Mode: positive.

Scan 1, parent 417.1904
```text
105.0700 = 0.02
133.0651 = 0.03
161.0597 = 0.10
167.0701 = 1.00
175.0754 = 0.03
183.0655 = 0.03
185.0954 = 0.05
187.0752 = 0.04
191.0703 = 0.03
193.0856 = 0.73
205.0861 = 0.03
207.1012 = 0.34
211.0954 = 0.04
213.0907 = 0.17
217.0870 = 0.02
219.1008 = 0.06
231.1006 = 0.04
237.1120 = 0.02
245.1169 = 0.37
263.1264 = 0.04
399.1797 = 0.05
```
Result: Ion formula C23H29O7+; adduct and structure open. Possibly formed in the source. (p = 0.95). RT = 4.4 min.
Annotated peaks: 161.0597: C10H9O2+ | 167.0701: C9H11O3+ | 185.0954: C13H13O+ | 193.0856: C11H13O3+ | 207.1012: C12H15O3+ | 213.0907: C14H13O2+ | 219.1008: C13H15O3+ loss of C10H14O4 | 245.1169: C15H17O3+ loss of C8H12O4 | 399.1797: C23H27O6+ loss of H2O

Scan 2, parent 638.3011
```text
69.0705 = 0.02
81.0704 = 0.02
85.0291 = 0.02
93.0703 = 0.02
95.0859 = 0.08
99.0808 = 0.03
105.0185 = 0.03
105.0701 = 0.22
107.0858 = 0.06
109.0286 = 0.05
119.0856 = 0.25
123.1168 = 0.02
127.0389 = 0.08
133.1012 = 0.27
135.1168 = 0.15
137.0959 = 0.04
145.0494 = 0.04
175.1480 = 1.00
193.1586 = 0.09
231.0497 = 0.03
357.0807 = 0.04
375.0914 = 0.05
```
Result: Ion C28H48NO15+, likely [M+NH4]+ of C28H44O15; structure open. (p = 0.99). RT = 4.6 min.
Annotated peaks: 95.0859: C7H11+ | 105.0701: C8H9+ | 107.0858: C8H11+ | 109.0286: C6H5O2+ | 119.0856: C9H11+ | 127.0389: C6H7O3+ | 133.1012: C10H13+ | 135.1168: C10H15+ | 145.0494: C6H9O4+ | 175.1480: C13H19+ | 193.1586: C13H21O+ | 375.0914: C15H19O11+

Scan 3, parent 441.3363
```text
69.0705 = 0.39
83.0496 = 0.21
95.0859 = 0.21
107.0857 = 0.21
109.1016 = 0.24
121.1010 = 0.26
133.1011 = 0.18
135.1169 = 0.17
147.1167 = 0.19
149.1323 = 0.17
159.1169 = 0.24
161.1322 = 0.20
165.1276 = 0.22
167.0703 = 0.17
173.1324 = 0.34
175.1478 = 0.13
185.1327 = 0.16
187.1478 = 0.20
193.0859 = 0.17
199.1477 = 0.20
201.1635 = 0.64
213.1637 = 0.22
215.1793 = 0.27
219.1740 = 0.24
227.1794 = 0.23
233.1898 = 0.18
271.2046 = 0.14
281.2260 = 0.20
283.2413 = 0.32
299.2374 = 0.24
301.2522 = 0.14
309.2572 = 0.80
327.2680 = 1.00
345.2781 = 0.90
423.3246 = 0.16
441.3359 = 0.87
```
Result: Ion formula C29H45O3+; adduct and structure open. (p = 0.98). RT = 4.6 min.
Annotated peaks: 69.0705: C5H9+ | 83.0496: C5H7O+ | 95.0859: C7H11+ | 107.0857: C8H11+ | 109.1016: C8H13+ | 121.1010: C9H13+ | 133.1011: C10H13+ | 135.1169: C10H15+ | 147.1167: C11H15+ | 149.1323: C11H17+ | 159.1169: C12H15+ | 161.1322: C12H17+ | 165.1276: C11H17O+ | 167.0703: C9H11O3+ | 173.1324: C13H17+ | 175.1478: C13H19+ | 185.1327: C14H17+ | 187.1478: C14H19+ | 193.0859: C11H13O3+ | 199.1477: C15H19+ | 201.1635: C15H21+ | 213.1637: C16H21+ | 215.1793: C16H23+ | 219.1740: C15H23O+ | 227.1794: C17H23+ | 233.1898: C16H25O+ | 281.2260: C21H29+ loss of C8H16O3 | 283.2413: C21H31+ loss of C8H14O3 | 299.2374: C21H31O+ loss of C8H14O2 | 301.2522: C21H33O+ loss of C8H12O2 | 309.2572: C23H33+ loss of C6H12O3 | 327.2680: C23H35O+ loss of C6H10O2 | 345.2781: C23H37O2+ loss of C6H8O | 423.3246: C29H43O2+ loss of H2O | 441.3359: precursor

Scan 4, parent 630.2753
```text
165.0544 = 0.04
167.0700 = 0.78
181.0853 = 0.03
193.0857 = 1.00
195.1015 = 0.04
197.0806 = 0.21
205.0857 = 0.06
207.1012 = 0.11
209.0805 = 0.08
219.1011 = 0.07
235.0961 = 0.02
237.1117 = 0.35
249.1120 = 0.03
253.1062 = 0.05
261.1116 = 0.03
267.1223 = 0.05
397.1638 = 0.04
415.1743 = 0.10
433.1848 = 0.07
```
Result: Ion C29H44NO14+, likely [M+NH4]+ of C29H40O14; structure open. (p = 0.99). RT = 4.3 min.
Annotated peaks: 165.0544: C9H9O3+ | 167.0700: C9H11O3+ | 193.0857: C11H13O3+ | 197.0806: C10H13O4+ | 205.0857: C12H13O3+ | 207.1012: C12H15O3+ | 209.0805: C11H13O4+ | 219.1011: C13H15O3+ | 237.1117: C13H17O4+ | 253.1062: C13H17O5+ | 267.1223: C14H19O5+ | 433.1848: C23H29O8+ loss of C6H15NO6

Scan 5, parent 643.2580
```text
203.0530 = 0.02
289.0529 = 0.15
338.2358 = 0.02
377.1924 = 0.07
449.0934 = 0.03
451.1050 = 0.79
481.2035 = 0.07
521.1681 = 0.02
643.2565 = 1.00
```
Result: Ion C28H44NaO15+, likely [M+Na]+ of C28H44O15; structure open. This ion alone may not settle the call. (p = 0.92). RT = 4.6 min.
Annotated peaks: 289.0529: C9H14NaO9+ | 377.1924: C19H30NaO6+ | 451.1050: C15H24NaO14+ loss of C13H20O | 481.2035: C22H34NaO10+ loss of C6H10O5 | 643.2565: precursor

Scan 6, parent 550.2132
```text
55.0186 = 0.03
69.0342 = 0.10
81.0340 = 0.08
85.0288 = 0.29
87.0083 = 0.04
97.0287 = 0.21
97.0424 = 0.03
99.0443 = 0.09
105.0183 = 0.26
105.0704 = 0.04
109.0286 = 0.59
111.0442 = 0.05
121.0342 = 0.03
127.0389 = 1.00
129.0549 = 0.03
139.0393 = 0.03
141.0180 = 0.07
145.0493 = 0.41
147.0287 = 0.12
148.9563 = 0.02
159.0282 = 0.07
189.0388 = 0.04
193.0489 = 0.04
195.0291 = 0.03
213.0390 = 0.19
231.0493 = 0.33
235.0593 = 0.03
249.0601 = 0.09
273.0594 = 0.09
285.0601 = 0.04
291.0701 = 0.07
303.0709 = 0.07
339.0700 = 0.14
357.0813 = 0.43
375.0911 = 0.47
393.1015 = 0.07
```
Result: Ion C23H36NO14+, likely [M+NH4]+ of C23H32O14; structure open. Likely class: Organooxygen compounds. (p = 0.92). RT = 4.4 min.
Annotated peaks: 69.0342: C4H5O+ | 81.0340: C5H5O+ | 85.0288: C4H5O2+ | 97.0287: C5H5O2+ | 99.0443: C5H7O2+ | 105.0183: C3H5O4+ | 105.0704: C8H9+ | 109.0286: C6H5O2+ | 111.0442: C6H7O2+ | 127.0389: C6H7O3+ | 141.0180: C6H5O4+ | 145.0493: C6H9O4+ | 147.0287: C5H7O5+ | 159.0282: C6H7O5+ | 213.0390: C9H9O6+ | 231.0493: C9H11O7+ | 249.0601: C9H13O8+ | 285.0601: C12H13O8+ | 291.0701: C11H15O9+ | 303.0709: C12H15O9+ | 357.0813: C15H17O10+ loss of C8H19NO4 | 375.0911: C15H19O11+ loss of C8H17NO3 | 393.1015: C15H21O12+ loss of C8H15NO2

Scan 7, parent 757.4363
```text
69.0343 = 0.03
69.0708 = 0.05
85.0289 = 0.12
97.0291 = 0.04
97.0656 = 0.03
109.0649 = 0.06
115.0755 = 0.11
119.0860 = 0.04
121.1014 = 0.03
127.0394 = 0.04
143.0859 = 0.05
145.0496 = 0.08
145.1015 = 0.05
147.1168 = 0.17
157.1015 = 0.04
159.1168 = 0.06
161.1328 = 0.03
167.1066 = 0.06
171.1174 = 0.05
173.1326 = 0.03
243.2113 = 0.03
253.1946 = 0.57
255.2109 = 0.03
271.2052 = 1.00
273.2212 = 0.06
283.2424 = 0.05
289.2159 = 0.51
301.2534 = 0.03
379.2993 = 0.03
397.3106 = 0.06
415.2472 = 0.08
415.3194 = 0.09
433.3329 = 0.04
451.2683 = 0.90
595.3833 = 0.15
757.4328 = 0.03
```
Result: Ion C39H65O14+, likely [M+H]+ of C39H64O14; structure open. Likely class: Steroids and steroid derivatives. (p = 0.96). RT = 4.6 min.
Annotated peaks: 69.0708: C5H9+ | 85.0289: C4H5O2+ | 109.0649: C7H9O+ | 115.0755: C6H11O2+ | 127.0394: C6H7O3+ | 143.0859: C11H11+ | 145.0496: C6H9O4+ | 145.1015: C11H13+ | 147.1168: C11H15+ | 159.1168: C12H15+ | 167.1066: C10H15O2+ | 171.1174: C13H15+ | 253.1946: C19H25+ | 271.2052: C19H27O+ | 273.2212: C19H29O+ | 283.2424: C21H31+ | 289.2159: C19H29O2+ | 397.3106: C27H41O2+ | 415.2472: C25H35O5+ | 415.3194: C27H43O3+ | 451.2683: C25H39O7+ | 595.3833: C33H55O9+ loss of C6H10O5 | 757.4328: precursor

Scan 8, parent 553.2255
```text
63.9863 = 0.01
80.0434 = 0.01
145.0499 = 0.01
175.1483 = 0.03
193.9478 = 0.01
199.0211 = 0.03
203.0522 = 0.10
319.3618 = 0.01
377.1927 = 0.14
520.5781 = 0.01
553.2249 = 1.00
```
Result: Ion C25H38NaO12+, likely [M+Na]+ of C25H38O12; structure open. (p = 0.97). RT = 4.4 min.
Annotated peaks: 145.0499: C6H9O4+ | 175.1483: C13H19+ | 199.0211: C6H8NaO6+ | 203.0522: C6H12NaO6+ | 377.1927: C19H30NaO6+ loss of C6H8O6 | 553.2249: precursor

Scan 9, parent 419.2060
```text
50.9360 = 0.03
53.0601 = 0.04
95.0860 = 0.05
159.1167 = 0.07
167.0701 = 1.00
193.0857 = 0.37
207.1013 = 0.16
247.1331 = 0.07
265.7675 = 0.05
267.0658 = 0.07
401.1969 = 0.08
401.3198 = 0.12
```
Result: Ion formula probably C23H31O7+. (p = 0.86). RT = 4.6 min.
Annotated peaks: 95.0860: C7H11+ | 159.1167: C12H15+ | 167.0701: C9H11O3+ | 193.0857: C11H13O3+ | 207.1013: C12H15O3+ | 247.1331: C15H19O3+ loss of C8H12O4 | 401.1969: C23H29O6+ loss of H2O

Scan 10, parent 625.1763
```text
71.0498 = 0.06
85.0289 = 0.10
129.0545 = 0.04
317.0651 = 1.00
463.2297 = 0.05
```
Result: Ion formula C28H33O16+; adduct and structure open. (p = 1.00). RT = 4.6 min.
Annotated peaks: 71.0498: C4H7O+ | 85.0289: C4H5O2+ | 129.0545: C6H9O3+ | 317.0651: C16H13O7+

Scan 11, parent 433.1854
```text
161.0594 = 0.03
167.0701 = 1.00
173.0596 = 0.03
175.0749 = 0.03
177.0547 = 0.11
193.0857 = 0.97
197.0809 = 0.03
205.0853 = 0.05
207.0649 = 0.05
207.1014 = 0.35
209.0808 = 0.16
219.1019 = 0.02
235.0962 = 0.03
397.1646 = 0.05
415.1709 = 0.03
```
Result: Ion formula probably C23H29O8+. (p = 0.78). RT = 4.3 min.
Annotated peaks: 167.0701: C9H11O3+ | 177.0547: C10H9O3+ | 193.0857: C11H13O3+ | 205.0853: C12H13O3+ | 207.0649: C11H11O4+ | 207.1014: C12H15O3+ | 209.0808: C11H13O4+ | 397.1646: C23H25O6+ loss of 2 H2O
Chance of each structure: 0.47 1,7-bis(4-hydroxy-3,5-dimethoxyphenyl)heptane-3,5-dione, COc1cc(CCC(=O)CC(=O)CCc2cc(OC)c(O)c(OC)c2)cc(OC)c1O as [M+H]+ | 0.05 COc1cc(CC(O)C(CO)Oc2c(OC)cc(C=CCO)cc2OC)cc(OC)c1O as [M+H-H2O]+ | 0.48 not listed

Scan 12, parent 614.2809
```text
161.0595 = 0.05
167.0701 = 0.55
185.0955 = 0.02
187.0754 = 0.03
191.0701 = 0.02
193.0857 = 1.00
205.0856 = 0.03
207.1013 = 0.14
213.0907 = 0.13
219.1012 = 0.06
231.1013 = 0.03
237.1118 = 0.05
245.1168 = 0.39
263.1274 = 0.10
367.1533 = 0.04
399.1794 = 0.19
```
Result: Ion C29H44NO13+, likely [M+NH4]+ of C29H40O13; structure open. (p = 0.98). RT = 4.4 min.
Annotated peaks: 161.0595: C10H9O2+ | 167.0701: C9H11O3+ | 193.0857: C11H13O3+ | 207.1013: C12H15O3+ | 213.0907: C14H13O2+ | 219.1012: C13H15O3+ | 237.1118: C13H17O4+ | 245.1168: C15H17O3+ | 263.1274: C15H19O4+

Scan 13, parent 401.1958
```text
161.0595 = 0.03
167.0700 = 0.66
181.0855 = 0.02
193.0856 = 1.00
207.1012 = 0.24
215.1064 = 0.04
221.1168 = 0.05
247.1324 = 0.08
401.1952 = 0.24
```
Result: Ion formula C23H29O6+; adduct and structure open. (p = 1.00). RT = 4.5 min.
Annotated peaks: 167.0700: C9H11O3+ | 193.0856: C11H13O3+ | 207.1012: C12H15O3+ loss of C11H14O3 | 221.1168: C13H17O3+ loss of C10H12O3 | 247.1324: C15H19O3+ loss of C8H10O3 | 401.1952: precursor

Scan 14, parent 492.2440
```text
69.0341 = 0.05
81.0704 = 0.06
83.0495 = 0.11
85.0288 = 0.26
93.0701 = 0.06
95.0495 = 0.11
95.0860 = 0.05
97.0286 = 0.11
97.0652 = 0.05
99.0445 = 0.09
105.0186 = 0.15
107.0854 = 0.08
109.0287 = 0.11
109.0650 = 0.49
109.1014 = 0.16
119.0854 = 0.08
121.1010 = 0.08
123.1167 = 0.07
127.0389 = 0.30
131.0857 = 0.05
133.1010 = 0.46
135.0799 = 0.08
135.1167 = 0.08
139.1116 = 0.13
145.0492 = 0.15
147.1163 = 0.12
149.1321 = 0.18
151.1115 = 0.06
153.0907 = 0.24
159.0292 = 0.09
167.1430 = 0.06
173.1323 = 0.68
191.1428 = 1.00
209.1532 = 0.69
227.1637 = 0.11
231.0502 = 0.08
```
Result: Ion C22H38NO11+, likely [M+NH4]+ of C22H34O11; structure open. (p = 0.99). RT = 4.5 min.
Annotated peaks: 69.0341: C4H5O+ | 81.0704: C6H9+ | 83.0495: C5H7O+ | 85.0288: C4H5O2+ | 93.0701: C7H9+ | 95.0495: C6H7O+ | 95.0860: C7H11+ | 97.0286: C5H5O2+ | 97.0652: C6H9O+ | 99.0445: C5H7O2+ | 105.0186: C3H5O4+ | 107.0854: C8H11+ | 109.0287: C6H5O2+ | 109.0650: C7H9O+ | 109.1014: C8H13+ | 119.0854: C9H11+ | 121.1010: C9H13+ | 123.1167: C9H15+ | 127.0389: C6H7O3+ | 131.0857: C10H11+ | 133.1010: C10H13+ | 135.0799: C9H11O+ | 135.1167: C10H15+ | 139.1116: C9H15O+ | 145.0492: C6H9O4+ | 147.1163: C11H15+ | 149.1321: C11H17+ | 151.1115: C10H15O+ | 153.0907: C9H13O2+ | 159.0292: C6H7O5+ | 167.1430: C11H19O+ | 173.1323: C13H17+ | 191.1428: C13H19O+ | 209.1532: C13H21O2+ | 227.1637: C13H23O3+ | 231.0502: C9H11O7+

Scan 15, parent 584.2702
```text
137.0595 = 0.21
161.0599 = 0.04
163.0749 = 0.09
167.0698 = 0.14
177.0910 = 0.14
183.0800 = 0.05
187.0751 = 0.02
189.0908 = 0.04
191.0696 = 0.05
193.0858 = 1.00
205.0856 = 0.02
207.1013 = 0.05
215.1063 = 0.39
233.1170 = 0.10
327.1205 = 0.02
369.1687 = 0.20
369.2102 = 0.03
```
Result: Ion C28H42NO12+, likely [M+NH4]+ of C28H38O12; structure open. (p = 0.99). RT = 4.5 min.
Annotated peaks: 137.0595: C8H9O2+ | 161.0599: C10H9O2+ | 163.0749: C10H11O2+ | 167.0698: C9H11O3+ | 177.0910: C11H13O2+ | 183.0800: C13H11O+ | 191.0696: C11H11O3+ | 193.0858: C11H13O3+ | 207.1013: C12H15O3+ | 215.1063: C14H15O2+ | 233.1170: C14H17O3+

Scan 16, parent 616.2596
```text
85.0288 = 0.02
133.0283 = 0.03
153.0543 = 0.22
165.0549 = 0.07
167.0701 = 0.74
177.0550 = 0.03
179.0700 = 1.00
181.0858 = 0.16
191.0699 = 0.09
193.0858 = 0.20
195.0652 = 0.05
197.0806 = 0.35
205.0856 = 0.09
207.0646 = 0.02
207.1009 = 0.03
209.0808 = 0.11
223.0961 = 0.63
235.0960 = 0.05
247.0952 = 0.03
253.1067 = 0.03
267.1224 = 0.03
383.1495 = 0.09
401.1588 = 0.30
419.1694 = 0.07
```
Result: Ion C28H42NO14+, likely [M+NH4]+ of C28H38O14; structure open. (p = 0.99). RT = 4.3 min.
Annotated peaks: 153.0543: C8H9O3+ | 165.0549: C9H9O3+ | 167.0701: C9H11O3+ | 179.0700: C10H11O3+ | 181.0858: C10H13O3+ | 191.0699: C11H11O3+ | 193.0858: C11H13O3+ | 195.0652: C10H11O4+ | 197.0806: C10H13O4+ | 205.0856: C12H13O3+ | 209.0808: C11H13O4+ | 223.0961: C12H15O4+ | 235.0960: C13H15O4+ | 419.1694: C22H27O8+ loss of C6H15NO6

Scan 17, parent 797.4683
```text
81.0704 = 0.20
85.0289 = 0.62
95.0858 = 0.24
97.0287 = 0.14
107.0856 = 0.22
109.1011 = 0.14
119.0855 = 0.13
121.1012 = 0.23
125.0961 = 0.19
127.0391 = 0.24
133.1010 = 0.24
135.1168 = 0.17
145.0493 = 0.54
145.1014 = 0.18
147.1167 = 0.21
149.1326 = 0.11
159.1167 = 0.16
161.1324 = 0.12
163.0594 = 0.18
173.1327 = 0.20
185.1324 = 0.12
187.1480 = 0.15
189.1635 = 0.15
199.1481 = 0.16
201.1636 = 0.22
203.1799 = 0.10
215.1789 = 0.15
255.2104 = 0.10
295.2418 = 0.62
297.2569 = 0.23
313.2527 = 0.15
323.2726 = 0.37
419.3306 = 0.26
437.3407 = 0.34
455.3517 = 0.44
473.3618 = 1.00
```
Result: Ion C42H69O14+, likely [M+H]+ of C42H68O14; structure open. (p = 0.93). RT = 4.7 min.
Annotated peaks: 81.0704: C6H9+ | 85.0289: C4H5O2+ | 95.0858: C7H11+ | 97.0287: C5H5O2+ | 107.0856: C8H11+ | 109.1011: C8H13+ | 119.0855: C9H11+ | 121.1012: C9H13+ | 125.0961: C8H13O+ | 127.0391: C6H7O3+ | 133.1010: C10H13+ | 135.1168: C10H15+ | 145.0493: C6H9O4+ | 145.1014: C11H13+ | 147.1167: C11H15+ | 149.1326: C11H17+ | 159.1167: C12H15+ | 161.1324: C12H17+ | 163.0594: C6H11O5+ | 173.1327: C13H17+ | 185.1324: C14H17+ | 187.1480: C14H19+ | 189.1635: C14H21+ | 199.1481: C15H19+ | 201.1636: C15H21+ | 203.1799: C15H23+ | 215.1789: C16H23+ | 255.2104: C19H27+ | 295.2418: C22H31+ | 297.2569: C22H33+ | 313.2527: C22H33O+ | 323.2726: C24H35+ | 419.3306: C30H43O+ | 437.3407: C30H45O2+ | 455.3517: C30H47O3+ | 473.3618: C30H49O4+

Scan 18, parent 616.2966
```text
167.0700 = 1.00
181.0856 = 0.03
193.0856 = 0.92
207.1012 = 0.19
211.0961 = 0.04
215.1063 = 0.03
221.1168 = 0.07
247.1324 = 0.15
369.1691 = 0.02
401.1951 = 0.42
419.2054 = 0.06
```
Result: Ion C29H46NO13+, likely [M+NH4]+ of C29H42O13; structure open. (p = 0.99). RT = 4.6 min.
Annotated peaks: 167.0700: C9H11O3+ | 193.0856: C11H13O3+ | 207.1012: C12H15O3+ | 221.1168: C13H17O3+ | 247.1324: C15H19O3+ | 419.2054: C23H31O7+ loss of C6H15NO6
Chance of each structure for C29H42O13 [M+NH4]+: 0.13 COc1cc(CCC(O)CC(CCc2cc(OC)c(O)c(OC)c2)OC2OC(CO)C(O)C(O)C2O)cc(OC)c1O (in silico) | 0.03 COc1cc(CCC(O)CC(O)CCc2cc(OC)c(OC3OC(CO)C(O)C(O)C3O)c(OC)c2)cc(OC)c1O (in silico) | 0.84 not listed

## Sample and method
Organism: Alpinia officinarum
Instrument: Orbitrap Fusion
Setting: botanical garden, adult live plants
Material: leaf
Dataset: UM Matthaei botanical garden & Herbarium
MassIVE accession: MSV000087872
